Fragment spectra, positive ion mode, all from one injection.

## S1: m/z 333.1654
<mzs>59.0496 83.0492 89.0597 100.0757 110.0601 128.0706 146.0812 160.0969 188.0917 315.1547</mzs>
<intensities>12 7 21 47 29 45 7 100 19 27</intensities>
<ann>"C3H7O+" "C5H7O+" "C4H9O2+" "C5H10NO+" "C6H8NO+" "C6H10NO2+" "C6H12NO3+" "C7H14NO3+" "C8H14NO4+" "C14H23N2O6+ (H2O lost)"</ann>
Identity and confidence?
Ion C14H25N2O7+, likely [M+H]+ of C14H24N2O7; structure open. Class: Carboxylic acids and derivatives. tR 3.2 min.

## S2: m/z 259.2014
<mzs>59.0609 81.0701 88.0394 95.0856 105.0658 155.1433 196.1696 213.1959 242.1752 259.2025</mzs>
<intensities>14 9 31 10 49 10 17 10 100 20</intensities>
<ann>"C2H7N2+" "C6H9+" "C3H6NO2+" "C7H11+" "C3H9N2O2+" "C10H19O+" "" "" "C13H24NO3+ (NH3 lost)" "precursor"</ann>
What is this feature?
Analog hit: Asn-C10:0 | CCCCCCCCCC(=O)NC(CC(N)=O)C(=O)O | [M+H]+ | delta -27.9949 | -CO. (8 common, 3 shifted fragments) Formula C13H26N2O3, [M+H]+. The scaffold is a hypothesis. tR 4.1 min.

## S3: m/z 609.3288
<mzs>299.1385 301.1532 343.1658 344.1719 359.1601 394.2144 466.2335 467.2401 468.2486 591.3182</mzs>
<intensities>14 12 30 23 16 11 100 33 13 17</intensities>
<ann>"C17H19N2O3+" "C14H23NO6+•" "C19H23N2O4+" "C16H26NO7+" "C19H23N2O5+" "C25H30O4+•" "C26H32N3O5+" "C26H33N3O5+•" "C26H34N3O5+" "C33H43N4O6+ (H2O lost)"</ann>
What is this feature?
Ion C33H45N4O7+, likely [M+H]+ of C33H44N4O7; structure open. Class: Tetrapyrroles and derivatives. tR 3.6 min.

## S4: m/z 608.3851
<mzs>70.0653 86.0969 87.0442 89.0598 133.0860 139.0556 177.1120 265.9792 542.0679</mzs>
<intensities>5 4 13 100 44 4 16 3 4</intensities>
<ann>"" "" "C4H7O2+" "C4H9O2+ (piece *CCOCCO)" "C6H13O3+ (piece *CCOCCOCCO)" "" "C8H17O4+ (piece *CCOCCOCCOCCO)" "" ""</ann>
Annotation?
[M+NH4]+ of C26H54O14: HO-PEG13-OH, OCCOCCOCCOCCOCCOCCOCCOCCOCCOCCOCCOCCOCCO. Class: Organooxygen compounds. tR 3.0 min.
Structure candidates for C26H54O14 [M+NH4]+, most likely first: HO-PEG13-OH, OCCOCCOCCOCCOCCOCCOCCOCCOCCOCCOCCOCCOCCO, p=0.96; not listed, p=0.04

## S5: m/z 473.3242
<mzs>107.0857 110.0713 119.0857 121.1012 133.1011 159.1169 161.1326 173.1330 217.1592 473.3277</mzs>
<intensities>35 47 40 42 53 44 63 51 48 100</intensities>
<ann>"C8H11+" "" "C9H11+" "C9H13+" "C10H13+" "C12H15+" "C12H17+" "C13H17+" "C15H21O+" "precursor"</ann>
Which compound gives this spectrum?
Level 3: related to the [M+H-H2O]+ ion of Asiatic Acid, CC1CCC2(C(=O)O)CCC3(C)C(=CCC4C5(C)CC(O)C(O)C(C)(CO)C5CCC43C)C2C1C, with +O -CH2 (+1.9793 Da). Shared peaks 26, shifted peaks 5. Ion formula C29H45O5+. The scaffold is a hypothesis. tR 4.0 min.

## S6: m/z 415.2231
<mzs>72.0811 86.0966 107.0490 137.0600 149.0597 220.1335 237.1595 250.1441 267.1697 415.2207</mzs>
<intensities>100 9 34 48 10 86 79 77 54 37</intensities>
<ann>"C4H10N+" "C5H12N+" "C7H7O+" "C8H9O2+" "C9H9O2+" "C13H18NO2+" "C13H21N2O2+" "C14H20NO3+" "C14H23N2O3+" "precursor"</ann>
Which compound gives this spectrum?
Ion C23H31N2O5+, likely [M+H]+ of C23H30N2O5; structure open. Class: Phenols. tR 3.3 min.
Structure candidates for C23H30N2O5 [M+H]+, most likely first: COc1cc(CCC(=O)NCCCCNC(=O)CCc2ccc(O)cc2)ccc1O (in silico), p=0.21; not listed, p=0.79

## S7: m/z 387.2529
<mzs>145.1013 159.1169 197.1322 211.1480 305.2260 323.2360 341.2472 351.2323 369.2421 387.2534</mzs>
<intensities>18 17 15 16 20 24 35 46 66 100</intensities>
<ann>"C11H13+" "C12H15+" "C15H17+" "C16H19+" "C23H29+ (CH6O4 lost)" "C23H31O+ (CH2O2 + H2O lost)" "C23H33O2+ (CH2O2 lost)" "C24H31O2+ (2 H2O lost)" "C24H33O3+ (H2O lost)" "precursor"</ann>
What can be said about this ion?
Composition C24H35O4+; not identified further. Class: Steroids and steroid derivatives. tR 3.8 min.

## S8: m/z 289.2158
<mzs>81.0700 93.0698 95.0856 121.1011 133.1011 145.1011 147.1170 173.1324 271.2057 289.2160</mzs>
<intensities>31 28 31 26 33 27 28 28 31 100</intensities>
<ann>"C6H9+" "C7H9+" "C7H11+" "C9H13+" "C10H13+" "C11H13+" "C11H15+" "C13H17+" "C19H27O+ (H2O lost)" "precursor"</ann>
What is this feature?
Formula only (level 4): ion C19H29O2+; adduct uncertain. tR 4.0 min.

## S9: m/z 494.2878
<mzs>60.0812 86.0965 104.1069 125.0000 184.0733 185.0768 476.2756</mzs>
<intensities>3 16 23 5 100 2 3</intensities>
<ann>"" "C5H12N+" "C5H14NO+" "C2H6O4P+" "C5H15NO4P+" "" ""</ann>
Best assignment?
Ion C23H45NO8P+, likely [M+H]+ of C23H44NO8P; structure open. Class: Glycerophospholipids. tR 3.6 min.

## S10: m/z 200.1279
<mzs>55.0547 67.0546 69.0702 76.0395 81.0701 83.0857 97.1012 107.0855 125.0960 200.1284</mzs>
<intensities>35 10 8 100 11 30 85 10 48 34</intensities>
<ann>"C4H7+" "C5H7+" "C5H9+" "C2H6NO2+" "C6H9+" "C6H11+" "C7H13+" "C8H11+ (C2H7NO3 lost)" "C8H13O+ (C2H5NO2 lost)" "precursor"</ann>
What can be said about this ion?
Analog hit: *N=CC(=O)O with * = one 8:1 acyl chain | [M+H]+ | delta +2.0157 | +H2. (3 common, 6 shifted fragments) Likely C10H17NO3, observed as [M+H]+. The formula is firmer than the structure. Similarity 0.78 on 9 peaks. tR 3.5 min.

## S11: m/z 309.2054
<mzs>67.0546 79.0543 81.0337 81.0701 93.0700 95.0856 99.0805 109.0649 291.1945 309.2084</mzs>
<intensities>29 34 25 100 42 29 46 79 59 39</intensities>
<ann>"C5H7+" "C6H7+" "C5H5O+" "C6H9+" "C7H9+" "C7H11+" "C6H11O+" "C7H9O+" "C18H27O3+ (H2O lost)" "precursor"</ann>
Identity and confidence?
Composition C18H29O4+; not identified further. tR 3.0 min.

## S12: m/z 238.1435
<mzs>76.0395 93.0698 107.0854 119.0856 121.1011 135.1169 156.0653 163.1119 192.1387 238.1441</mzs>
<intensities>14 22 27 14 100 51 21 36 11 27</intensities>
<ann>"C2H6NO2+" "C7H9+" "C8H11+" "C9H11+" "C9H13+" "C10H15+" "C7H10NO3+ (C6H10 lost)" "C11H15O+ (C2H5NO2 lost)" "C12H18NO+ (CH2O2 lost)" "precursor"</ann>
Best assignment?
Composition C13H20NO3+; not identified further. Class: Carboxylic acids and derivatives. tR 3.2 min.

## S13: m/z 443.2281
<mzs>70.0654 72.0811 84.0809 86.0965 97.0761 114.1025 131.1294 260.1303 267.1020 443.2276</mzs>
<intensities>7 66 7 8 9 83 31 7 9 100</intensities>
<ann>"C4H8N+" "C4H10N+" "C5H10N+" "C5H12N+" "C5H9N2+" "C5H12N3+" "C5H15N4+" "" "C17H15O3+" "precursor"</ann>
What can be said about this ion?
Ion C23H31N4O5+, likely [M+H]+ of C23H30N4O5; structure open. tR 3.1 min.

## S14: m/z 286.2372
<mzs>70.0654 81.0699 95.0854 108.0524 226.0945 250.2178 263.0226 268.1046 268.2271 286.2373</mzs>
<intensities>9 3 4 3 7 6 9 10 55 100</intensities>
<ann>"C4H8N+" "C6H9+" "C7H11+" "" "" "" "" "" "C16H30NO2+ (H2O lost)" "precursor"</ann>
Which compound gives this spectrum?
Ion C16H32NO3+, likely [M+H]+ of C16H31NO3; structure open. tR 3.4 min.
Structure candidates for C16H31NO3 [M+H]+, most likely first: CC1NC(CCCCCCCCCC(=O)O)CCC1O (in silico), p=0.16; 10-hydroxy-11-piperidin-1-ylundecanoic acid, O=C(O)CCCCCCCCC(O)CN1CCCCC1, p=0.07; not listed, p=0.77

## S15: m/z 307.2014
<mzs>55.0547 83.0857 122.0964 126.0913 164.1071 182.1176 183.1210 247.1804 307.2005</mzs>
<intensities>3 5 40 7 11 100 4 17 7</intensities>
<ann>"" "C6H11+" "C8H12N+" "C7H12NO+" "C10H14NO+" "C10H16NO2+" "" "C15H23N2O+ (C2H4O2 lost)" "precursor"</ann>
Annotation?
Best ion formula, uncertain: C17H27N2O3+. tR 4.1 min.

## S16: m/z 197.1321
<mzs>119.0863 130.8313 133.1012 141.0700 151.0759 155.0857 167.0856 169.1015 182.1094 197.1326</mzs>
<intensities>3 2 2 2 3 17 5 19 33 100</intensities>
<ann>"C9H11+ (C6H6 lost)" "" "C10H13+ (C5H4 lost)" "C11H9+ (C4H8 lost)" "" "C12H11+ (C3H6 lost)" "C13H11+ (C2H6 lost)" "C13H13+ (C2H4 lost)" "C14H14+•" "precursor"</ann>
Identity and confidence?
Composition C15H17+; not identified further. tR 4.1 min.

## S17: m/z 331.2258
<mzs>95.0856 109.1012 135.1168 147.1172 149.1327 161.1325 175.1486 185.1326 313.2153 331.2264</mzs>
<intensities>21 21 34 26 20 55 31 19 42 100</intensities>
<ann>"C7H11+" "C8H13+" "C10H15+" "C11H15+" "C11H17+" "C12H17+" "C13H19+" "C14H17+" "C21H29O2+ (H2O lost)" "precursor"</ann>
What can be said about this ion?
Composition C21H31O3+; not identified further. Class: Steroids and steroid derivatives. tR 4.1 min.

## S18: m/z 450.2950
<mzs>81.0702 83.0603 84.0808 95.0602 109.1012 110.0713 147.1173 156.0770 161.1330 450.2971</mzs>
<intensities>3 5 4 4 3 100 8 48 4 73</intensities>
<ann>"" "C4H7N2+" "C5H10N+" "C5H7N2+" "" "C5H8N3+" "C11H15+" "C6H10N3O2+" "C12H17+" "precursor"</ann>
Annotation?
Composition C24H40N3O5+; not identified further. Class: Carboxylic acids and derivatives. tR 3.8 min.

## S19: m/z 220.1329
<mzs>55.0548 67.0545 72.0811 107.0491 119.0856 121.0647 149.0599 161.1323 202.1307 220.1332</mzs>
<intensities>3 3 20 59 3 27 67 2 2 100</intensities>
<ann>"" "" "C4H10N+" "C7H7O+" "C9H11+" "C8H9O+ (C5H9NO lost)" "C9H9O2+ (C4H9N lost)" "" "" "precursor"</ann>
Best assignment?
Composition C13H18NO2+; not identified further. tR 3.4 min.

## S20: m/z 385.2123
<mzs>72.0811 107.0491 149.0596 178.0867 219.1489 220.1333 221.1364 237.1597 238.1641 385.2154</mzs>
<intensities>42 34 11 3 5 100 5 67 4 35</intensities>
<ann>"C4H10N+" "C7H7O+" "C9H9O2+" "" "C13H19N2O+" "C13H18NO2+" "" "C13H21N2O2+" "" "precursor"</ann>
Best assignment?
Composition C22H29N2O4+; not identified further. tR 3.2 min.

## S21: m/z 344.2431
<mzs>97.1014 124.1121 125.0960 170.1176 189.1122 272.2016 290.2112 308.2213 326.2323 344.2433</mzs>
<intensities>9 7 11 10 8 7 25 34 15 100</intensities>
<ann>"C7H13+" "C8H14N+" "C8H13O+" "C9H16NO2+" "C9H17O4+" "C18H26NO+ (H8O4 lost)" "C18H28NO2+ (3 H2O lost)" "C18H30NO3+ (2 H2O lost)" "C18H32NO4+ (H2O lost)" "precursor"</ann>
Which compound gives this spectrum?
Composition C18H34NO5+; not identified further. tR 3.5 min.

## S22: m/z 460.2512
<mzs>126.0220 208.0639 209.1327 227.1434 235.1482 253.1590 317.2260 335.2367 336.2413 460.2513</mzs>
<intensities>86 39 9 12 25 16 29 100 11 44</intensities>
<ann>"C2H8NO3S+" "C7H14NO4S+" "C16H17+" "C16H19O+" "C18H19+" "C18H21O+" "C24H29+" "C24H31O+" "" "precursor"</ann>
Which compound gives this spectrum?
Level 3: related to the [M+H-2H2O]+ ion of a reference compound, CC(CCC(=O)NCCS(=O)(=O)O)C1CCC2C3C(O)CC4CC(=O)CCC4(C)C3CC(O)C12C, with -H2O (-18.0106 Da). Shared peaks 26, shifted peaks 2. That gives C26H38NO4S+. The scaffold is a hypothesis. tR 3.5 min.

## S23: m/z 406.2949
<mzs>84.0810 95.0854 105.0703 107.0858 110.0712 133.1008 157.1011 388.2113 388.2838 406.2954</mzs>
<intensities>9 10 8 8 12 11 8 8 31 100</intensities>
<ann>"C5H10N+" "C7H11+" "C8H9+" "C8H11+" "" "C10H13+" "C12H13+" "" "C24H38NO3+ (H2O lost)" "precursor"</ann>
Identity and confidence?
Composition C24H40NO4+; not identified further. tR 3.7 min.
Structure candidates for C24H39NO4 [M+H]+, most likely first: CC12CCC3C(CCC4CC(=O)C(=CN(CCO)CCO)CC43C)C1CCC2O, p=0.19; CC(CCC(=O)O)C1CCC2C3CCC4CC(O)CCC4(C)C3CC(=O)NC12C, p=0.08; CC(CCC(=O)O)C1CCC2C3C(=NO)CC4CC(O)CCC4(C)C3CCC12C, p=0.06; not listed, p=0.67

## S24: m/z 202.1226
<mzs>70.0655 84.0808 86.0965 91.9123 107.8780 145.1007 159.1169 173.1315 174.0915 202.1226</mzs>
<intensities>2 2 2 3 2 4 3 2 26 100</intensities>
<ann>"C4H8N+" "C5H10N+" "C5H12N+" "" "" "C11H13+ (C2H3NO lost)" "C12H15+ (HNCO lost)" "" "C11H12NO+ (C2H4 lost)" "precursor"</ann>
What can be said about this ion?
Ion C13H16NO+, likely [M+H]+ of C13H15NO; structure open. tR 3.0 min.
Structure candidates for C13H15NO [M+H]+, most likely first: 6-ethoxy-2,4-dimethylquinoline, CCOc1ccc2nc(C)cc(C)c2c1, p=0.07; 3-ethoxy-1,8-dimethylisoquinoline, CCOc1cc2cccc(C)c2c(C)n1, p=0.04; not listed, p=0.89

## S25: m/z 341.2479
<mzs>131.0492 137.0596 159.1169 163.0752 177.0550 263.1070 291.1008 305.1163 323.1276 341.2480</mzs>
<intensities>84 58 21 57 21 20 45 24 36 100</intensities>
<ann>"C9H7O+" "C8H9O2+" "C12H15+" "C10H11O2+" "" "" "" "" "" "precursor"</ann>
Annotation?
Composition C23H33O2+; not identified further. Class: Steroids and steroid derivatives. tR 4.1 min.

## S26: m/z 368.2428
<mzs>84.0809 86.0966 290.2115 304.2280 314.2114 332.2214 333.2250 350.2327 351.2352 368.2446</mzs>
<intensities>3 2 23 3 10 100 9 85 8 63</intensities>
<ann>"" "" "C18H28NO2+ (C2H6O3 lost)" "" "C20H28NO2+ (3 H2O lost)" "C20H30NO3+ (2 H2O lost)" "" "C20H32NO4+ (H2O lost)" "" "precursor"</ann>
What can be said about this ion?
Ion C20H34NO5+, likely [M+H]+ of C20H33NO5; structure open. tR 3.1 min.
Structure candidates for C20H33NO5 [M+H]+, most likely first: CC1C(O)C=CC2CC(C(O)CCCCCCC(O)CC(=O)O)C=CN21 (in silico), p=0.12; not listed, p=0.88

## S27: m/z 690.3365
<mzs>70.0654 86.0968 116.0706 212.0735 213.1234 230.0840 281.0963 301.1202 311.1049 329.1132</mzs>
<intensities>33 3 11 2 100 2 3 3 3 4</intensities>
<ann>"C4H8N+" "" "C5H10NO2+" "" "C10H17N2O3+" "" "" "" "" ""</ann>
What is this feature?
Composition C30H52N5O11S+; not identified further. tR 3.1 min.

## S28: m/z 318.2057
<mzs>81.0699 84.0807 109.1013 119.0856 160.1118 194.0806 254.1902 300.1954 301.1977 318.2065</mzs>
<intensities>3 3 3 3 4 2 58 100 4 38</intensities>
<ann>"" "" "" "" "" "" "C18H24N+ (CH2O2 + H2O lost)" "C19H26NO2+ (H2O lost)" "" "precursor"</ann>
Best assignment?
Composition C19H28NO3+; not identified further. tR 3.3 min.

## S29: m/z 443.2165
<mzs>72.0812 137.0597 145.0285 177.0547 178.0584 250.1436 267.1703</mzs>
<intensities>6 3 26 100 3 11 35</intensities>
<ann>"" "" "C9H5O2+" "C10H9O3+" "" "C14H20NO3+" "C14H23N2O3+"</ann>
What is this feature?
Level 3: related to the [M+H]+ ion of Diferuloyl putrescine, COc1cc(C=CC(=O)NCCCCNC(=O)C=Cc2ccc(O)c(OC)c2)ccc1O, with +H2 (+2.0157 Da). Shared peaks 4, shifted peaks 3. Formula C24H30N2O6, [M+H]+. Reads as two more hydrogens (a reduced form). The scaffold is a hypothesis. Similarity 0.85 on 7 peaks. tR 3.6 min.

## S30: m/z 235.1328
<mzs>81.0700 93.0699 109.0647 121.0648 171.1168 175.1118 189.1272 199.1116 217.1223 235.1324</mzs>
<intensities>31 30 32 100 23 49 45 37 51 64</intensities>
<ann>"C6H9+" "C7H9+" "C7H9O+" "C8H9O+" "C13H15+ (CH2O2 + H2O lost)" "C12H15O+ (C2H4O2 lost)" "C13H17O+ (CH2O2 lost)" "C14H15O+ (2 H2O lost)" "C14H17O2+ (H2O lost)" "precursor"</ann>
Identity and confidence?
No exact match. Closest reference: Rupestonic acid, C=C(C(=O)O)C1CCC(C)C2CC(=O)C(C)=C2C1 ([M+H]+ 249.1485), shifted by -14.0157 (-CH2). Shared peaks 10, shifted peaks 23. Likely C14H18O3, observed as [M+H]+. Most simply one CH2 fewer (demethylated form or lower homolog), position undetermined. Treat the relationship as a lead only. tR 3.2 min.

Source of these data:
Species: Mus musculus
Instrument: Q Exactive
Preparation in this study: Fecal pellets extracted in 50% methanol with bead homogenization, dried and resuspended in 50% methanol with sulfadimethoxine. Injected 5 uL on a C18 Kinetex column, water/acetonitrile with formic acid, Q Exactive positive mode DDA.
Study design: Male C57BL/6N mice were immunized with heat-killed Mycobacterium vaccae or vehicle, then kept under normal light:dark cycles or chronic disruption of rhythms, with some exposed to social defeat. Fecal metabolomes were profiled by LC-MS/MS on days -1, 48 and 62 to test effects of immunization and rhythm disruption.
This injection: latitude and longitude as deposited: 40.10 N, 107.25 W; strain: C57BL/6N; time: day -1; setting: chronic disruption of rhythms; social defeat: SD; material: feces; treatment: heat-killed Mycobacterium vaccae immunization (vs vehicle); method: C18 reverse phase, positive mode, Q Exactive
Dataset: ONR Primary - Stool
Keywords: GNPS, stool, sleep, metabolomics
Accession: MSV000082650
